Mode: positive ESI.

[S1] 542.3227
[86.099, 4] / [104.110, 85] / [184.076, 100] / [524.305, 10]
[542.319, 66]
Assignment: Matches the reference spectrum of LPC 20:5: C28H48NO7P, ion [M+H]+. The chain is known only by its carbons and double bonds. RT 2.9 min.
Peak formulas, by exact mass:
  86.099 C5H12N+

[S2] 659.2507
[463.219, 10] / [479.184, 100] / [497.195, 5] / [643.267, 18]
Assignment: Formula only (level 4): C32H39FN4O8S, [M+H]+. RT 3.8 min.

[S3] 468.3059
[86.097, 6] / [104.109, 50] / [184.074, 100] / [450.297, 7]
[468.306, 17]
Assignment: Fragments are those of a lysophosphatidylcholine. Mass fits LPC 14:0, C22H46NO7P, as [M+H]+. RT 3.0 min.
Peak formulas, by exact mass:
  450.297 C22H45NO6P+ loss of H2O
  184.074 C5H15NO4P+
  104.109 C5H14NO+
  86.097 C5H12N+

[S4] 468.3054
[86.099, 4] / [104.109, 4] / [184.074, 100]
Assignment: lysophosphatidylcholine; LPC 14:0; C22H46NO7P; [M+H]+. RT 2.9 min.
Peak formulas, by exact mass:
  184.074 C5H15NO4P+

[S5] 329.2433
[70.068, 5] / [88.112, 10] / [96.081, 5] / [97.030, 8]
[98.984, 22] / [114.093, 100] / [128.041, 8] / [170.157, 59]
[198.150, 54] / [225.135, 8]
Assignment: Likely formula C17H32N2O4 ([M+H]+, ion C17H33N2O4+). Confidence 0.95. RT 3.6 min.
Peak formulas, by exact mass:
  198.150 C11H20NO2+
  170.157 C10H20NO+
  114.093 C6H12NO+
  97.030 C5H5O2+
  96.081 C6H10N+
  88.112 C5H14N+
Ranked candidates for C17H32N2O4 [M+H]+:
  CCCCCNC(=O)CCCCC(=O)NCCCCCC(=O)O (in silico), p=21%
  other, p=79%

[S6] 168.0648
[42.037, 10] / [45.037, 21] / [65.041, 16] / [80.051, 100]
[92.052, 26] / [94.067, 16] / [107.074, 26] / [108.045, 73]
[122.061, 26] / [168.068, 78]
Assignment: The ion is C8H10NO3+. Confidence 0.96. RT 3.6 min.
Peak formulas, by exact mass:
  168.068 C8H10NO3+ (precursor)
  122.061 C7H8NO+ loss of CH2O2
  108.045 C6H6NO+ loss of C2H4O2
  94.067 C6H8N+ loss of C2H2O3
  80.051 C5H6N+ loss of C3H4O3

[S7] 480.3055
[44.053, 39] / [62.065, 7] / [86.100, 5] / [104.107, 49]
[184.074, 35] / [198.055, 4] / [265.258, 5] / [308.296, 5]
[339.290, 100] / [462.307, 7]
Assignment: The ion is C23H47NO7P+. Likely class: Glycerophospholipids. Confidence 1.00. RT 3.0 min.
Peak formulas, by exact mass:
  339.290 C21H39O3+
  308.296 C20H38NO+
  184.074 C5H15NO4P+
  104.107 C5H14NO+

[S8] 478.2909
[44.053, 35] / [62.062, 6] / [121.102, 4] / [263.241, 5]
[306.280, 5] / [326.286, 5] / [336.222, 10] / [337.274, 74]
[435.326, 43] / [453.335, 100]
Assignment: lysophosphatidylethanolamine; LPE 18:2; C23H44NO7P; [M+H]+. RT 3.0 min.
Peak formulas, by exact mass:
  337.274 C21H37O3+
  306.280 C20H36NO+
  263.241 C18H31O+

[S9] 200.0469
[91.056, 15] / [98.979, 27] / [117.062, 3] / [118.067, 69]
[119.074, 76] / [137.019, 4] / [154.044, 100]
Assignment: Level 2: Fenclonine | C9H10ClNO2 | [M+H]+ | NC(Cc1ccc(Cl)cc1)C(=O)O A positional isomer or stereoisomer could give the same spectrum. RT 3.8 min.
Peak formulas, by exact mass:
  154.044 C8H9ClN+ loss of CH2O2
  118.067 C8H8N+ loss of CH3ClO2
  91.056 C7H7+ benzyl/tropylium

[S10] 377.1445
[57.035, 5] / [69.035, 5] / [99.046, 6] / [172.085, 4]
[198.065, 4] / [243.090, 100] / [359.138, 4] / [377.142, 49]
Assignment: Neutral formula C17H20N4O6 ([M+H]+); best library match Riboflavin, SMILES Cc1cc2nc3c(=O)[nH]c(=O)nc-3n(CC(O)C(O)C(O)CO)c2cc1C. No standard was run, so an isomer is possible. RT 3.3 min.
Peak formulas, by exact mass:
  359.138 C17H19N4O5+ loss of H2O
  99.046 C5H7O2+
  69.035 C4H5O+
  57.035 C3H5O+

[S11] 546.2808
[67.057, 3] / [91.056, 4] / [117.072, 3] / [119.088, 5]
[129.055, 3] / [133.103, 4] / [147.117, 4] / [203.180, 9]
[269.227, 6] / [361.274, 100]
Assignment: The ion is C26H45NO9P+. Confidence 0.99. RT 3.6 min.
Peak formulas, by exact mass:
  361.274 C23H37O3+
  269.227 C20H29+
  203.180 C15H23+
  119.088 C9H11+
  91.056 C7H7+

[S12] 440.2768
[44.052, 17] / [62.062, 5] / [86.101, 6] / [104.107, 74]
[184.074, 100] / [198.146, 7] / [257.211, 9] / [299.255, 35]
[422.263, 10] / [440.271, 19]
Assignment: The ion is C20H43NO7P+. Confidence 1.00. RT 3.1 min.
Peak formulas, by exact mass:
  257.211 C15H29O3+
  184.074 C5H15NO4P+
  104.107 C5H14NO+

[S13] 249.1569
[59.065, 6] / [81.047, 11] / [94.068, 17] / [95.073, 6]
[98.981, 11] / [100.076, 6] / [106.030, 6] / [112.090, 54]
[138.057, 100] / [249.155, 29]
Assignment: The ion is C12H22N2NaO2+. Another ion of the same compound would help confirm this. Confidence 0.97. RT 3.5 min.
Peak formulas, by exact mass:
  138.057 C7H8NO2+
  106.030 C6H4NO+
  100.076 C5H10NO+
  81.047 C4H5N2+

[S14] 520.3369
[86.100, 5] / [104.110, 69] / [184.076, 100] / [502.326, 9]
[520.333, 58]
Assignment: LPC 18:2, C26H50NO7P, [M+H]+ (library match). Double-bond position and branching are not determined. RT 2.9 min.

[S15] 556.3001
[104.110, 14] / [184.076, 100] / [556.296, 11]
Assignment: The ion is C28H47NO8P+. Confidence 0.96. RT 3.0 min.

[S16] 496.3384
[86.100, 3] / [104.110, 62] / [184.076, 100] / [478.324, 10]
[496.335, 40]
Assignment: C24H51NO7P, seen as [M]+: LPC 16:0. The spectrum gives chain length, not branching or attachment site. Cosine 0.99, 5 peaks. RT 2.9 min.

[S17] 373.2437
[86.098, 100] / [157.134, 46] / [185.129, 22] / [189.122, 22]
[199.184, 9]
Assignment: Likely formula C17H32N4O5 ([M+H]+, ion C17H33N4O5+). Confidence 0.97. RT 3.6 min.
Peak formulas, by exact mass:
  199.184 C11H23N2O+
  185.129 C9H17N2O2+
  157.134 C8H17N2O+
  86.098 C5H12N+

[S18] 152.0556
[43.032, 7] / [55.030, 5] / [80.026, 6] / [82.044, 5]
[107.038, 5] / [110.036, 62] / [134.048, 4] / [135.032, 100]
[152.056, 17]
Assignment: Neutral formula C5H5N5O ([M+H]+); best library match guanine, SMILES c1(N)nc(=O)c2[nH]cnc2[nH]1. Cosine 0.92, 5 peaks. RT 3.5 min.
Peak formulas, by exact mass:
  152.056 C5H6N5O+ (precursor)
  135.032 C5H3N4O+ loss of NH3
  110.036 C4H4N3O+ loss of CH2N2
  55.030 C2H3N2+ loss of C3H3N3O

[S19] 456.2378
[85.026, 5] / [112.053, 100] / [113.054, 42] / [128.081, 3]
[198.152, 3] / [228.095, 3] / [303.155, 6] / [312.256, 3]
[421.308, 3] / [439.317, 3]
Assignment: Unassigned. RT 3.2 min.

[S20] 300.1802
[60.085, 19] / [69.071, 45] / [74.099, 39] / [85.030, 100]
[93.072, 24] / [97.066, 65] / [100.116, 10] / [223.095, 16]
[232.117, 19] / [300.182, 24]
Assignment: acylcarnitine; CAR 8:2;O; C15H25NO5; [M+H]+. RT 3.8 min.
Peak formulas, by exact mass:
  300.182 C15H26NO5+ (precursor)
  97.066 C6H9O+
  93.072 C7H9+
  85.030 C4H5O2+
  69.071 C5H9+

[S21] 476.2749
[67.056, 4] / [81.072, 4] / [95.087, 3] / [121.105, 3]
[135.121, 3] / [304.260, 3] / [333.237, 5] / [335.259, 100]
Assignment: [M+H]+ of LPE 18:3, C23H42NO7P (rule-based lipid annotation). RT 2.9 min.
Peak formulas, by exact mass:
  335.259 C21H35O3+
  67.056 C5H7+

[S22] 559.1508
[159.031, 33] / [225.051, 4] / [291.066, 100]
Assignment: The ion is C20H24N8NaO10+. Confidence 0.96. RT 3.4 min.

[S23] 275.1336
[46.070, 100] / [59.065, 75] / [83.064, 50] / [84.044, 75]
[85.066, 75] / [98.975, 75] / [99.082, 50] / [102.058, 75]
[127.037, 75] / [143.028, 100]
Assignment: No confident match or formula. RT 3.4 min.

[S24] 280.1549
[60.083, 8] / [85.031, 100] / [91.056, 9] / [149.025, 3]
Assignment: Putatively Phenylacetyl-carnitine (C15H22NO4, [M]+): C[N+](C)(C)CC(CC(=O)O)OC(=O)Cc1ccccc1. RT 3.6 min.
Peak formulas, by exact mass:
  91.056 C7H7+ benzyl/tropylium

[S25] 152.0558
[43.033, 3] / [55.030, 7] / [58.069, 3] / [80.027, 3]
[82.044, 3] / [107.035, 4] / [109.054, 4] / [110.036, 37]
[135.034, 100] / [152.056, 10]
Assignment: [M+H]+ of guanine (C5H5N5O); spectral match. [nH]1cnc2[nH]c(N)nc(=O)c12 No standard was run, so an isomer is possible. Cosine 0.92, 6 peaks. RT 3.6 min.
Peak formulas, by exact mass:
  152.056 C5H6N5O+ (precursor)
  110.036 C4H4N3O+ loss of CH2N2
  107.035 C4H3N4+ loss of CH3NO
  55.030 C2H3N2+ loss of C3H3N3O

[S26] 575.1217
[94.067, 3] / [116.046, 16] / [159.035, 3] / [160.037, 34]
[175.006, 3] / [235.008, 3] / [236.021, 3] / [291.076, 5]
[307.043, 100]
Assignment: The ion is C20H24KN8O10+. Another ion of the same compound would help confirm this. Confidence 0.97. RT 3.4 min.
Peak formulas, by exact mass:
  116.046 C3H6N3O2+

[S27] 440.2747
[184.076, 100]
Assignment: The ion is C20H43NO7P+. Possibly formed in the source. Confidence 1.00. RT 3.0 min.

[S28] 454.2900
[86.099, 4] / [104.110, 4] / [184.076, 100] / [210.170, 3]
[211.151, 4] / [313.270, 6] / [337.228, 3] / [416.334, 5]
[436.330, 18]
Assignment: The ion is C21H45NO7P+. Confidence 1.00. RT 2.9 min.
Peak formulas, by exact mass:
  86.099 C5H12N+

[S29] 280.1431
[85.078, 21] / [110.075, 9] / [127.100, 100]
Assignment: Level 4: C17H17N3O | [M+H]+. RT 3.7 min.
Peak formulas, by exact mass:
  85.078 C4H9N2+

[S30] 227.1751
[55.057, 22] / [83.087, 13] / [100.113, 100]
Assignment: The ion is C12H23N2O2+. Confidence 0.99. RT 3.5 min.
Peak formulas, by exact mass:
  100.113 C6H14N+
  83.087 C6H11+
Ranked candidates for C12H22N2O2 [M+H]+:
  1,8-diazacyclotetradecane-2,7-dione, O=C1CCCCC(=O)NCCCCCCN1, p=28%
  other, p=72%

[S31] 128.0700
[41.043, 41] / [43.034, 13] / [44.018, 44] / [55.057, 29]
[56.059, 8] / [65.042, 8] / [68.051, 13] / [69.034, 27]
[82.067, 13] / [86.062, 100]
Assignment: Likely formula C6H9NO2 ([M+H]+, ion C6H10NO2+). Confidence 0.91. RT 3.6 min.
Peak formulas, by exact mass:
  86.062 C4H8NO+ loss of C2H2O
  82.067 C5H8N+ loss of CH2O2
  69.034 C4H5O+ loss of C2H5NO
  68.051 C4H6N+ loss of C2H4O2

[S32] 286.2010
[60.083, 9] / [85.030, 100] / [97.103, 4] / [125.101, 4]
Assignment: The ion is C15H28NO4+. Likely class: Fatty Acyls. Confidence 1.00. RT 3.2 min.
Peak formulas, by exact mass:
  85.030 C4H5O2+

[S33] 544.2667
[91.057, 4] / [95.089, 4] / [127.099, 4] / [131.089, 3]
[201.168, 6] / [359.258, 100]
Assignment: The ion is C26H43NO9P+. Confidence 1.00. RT 3.6 min.
Peak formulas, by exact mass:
  359.258 C23H35O3+

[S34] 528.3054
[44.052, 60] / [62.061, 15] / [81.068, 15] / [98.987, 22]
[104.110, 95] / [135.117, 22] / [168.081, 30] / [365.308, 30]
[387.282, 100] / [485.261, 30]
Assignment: The ion is C25H48NNaO7P+. Another ion of the same compound would help confirm this. Confidence 0.97. RT 3.0 min.
Peak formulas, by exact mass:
  135.117 C10H15+
  62.061 C2H8NO+

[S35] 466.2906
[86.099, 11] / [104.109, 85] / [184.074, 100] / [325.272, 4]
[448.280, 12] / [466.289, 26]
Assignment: Level 3: LPC 14:1 | C22H44NO7P | [M+H]+. Double-bond position and branching are not determined. RT 3.0 min.
Peak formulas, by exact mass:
  184.074 C5H15NO4P+
  104.109 C5H14NO+
  86.099 C5H12N+

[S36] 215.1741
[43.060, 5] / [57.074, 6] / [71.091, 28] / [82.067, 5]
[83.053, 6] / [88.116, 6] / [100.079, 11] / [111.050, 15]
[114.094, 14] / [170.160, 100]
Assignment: No confident match or formula. RT 3.5 min.

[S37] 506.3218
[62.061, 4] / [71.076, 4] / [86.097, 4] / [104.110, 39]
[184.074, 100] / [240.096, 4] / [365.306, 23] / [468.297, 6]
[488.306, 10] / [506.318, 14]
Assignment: The ion is C25H49NO7P+. Confidence 0.99. RT 2.9 min.
Peak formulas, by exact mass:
  365.306 C23H41O3+
  184.074 C5H15NO4P+

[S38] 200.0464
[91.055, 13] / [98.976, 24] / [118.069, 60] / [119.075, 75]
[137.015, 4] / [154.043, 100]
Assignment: Neutral formula C9H10ClNO2 ([M+H]+); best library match Fenclonine, SMILES NC(Cc1ccc(Cl)cc1)C(=O)O. Regioisomers cannot be ruled out by MS2. RT 3.7 min.
Peak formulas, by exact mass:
  154.043 C8H9ClN+ loss of CH2O2
  137.015 C8H6Cl+ loss of CH5NO2
  91.055 C7H7+ benzyl/tropylium

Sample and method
Source: Haliotis discus hannai
Instrument: ABI Sciex 5600 TripleTOF
Acclimation: 30 °C for 62 days
Material: hepatopancreas
Method: positive ion mode, HILIC
Treatment: 31 °C acute heat for 3 hours
Sample: chromatography: HILIC; Acquity UPLC BEH Amide (100 x 2.1mm, 1.7µm); heat exposure: group H exposure to 31°C for 3hours
Study: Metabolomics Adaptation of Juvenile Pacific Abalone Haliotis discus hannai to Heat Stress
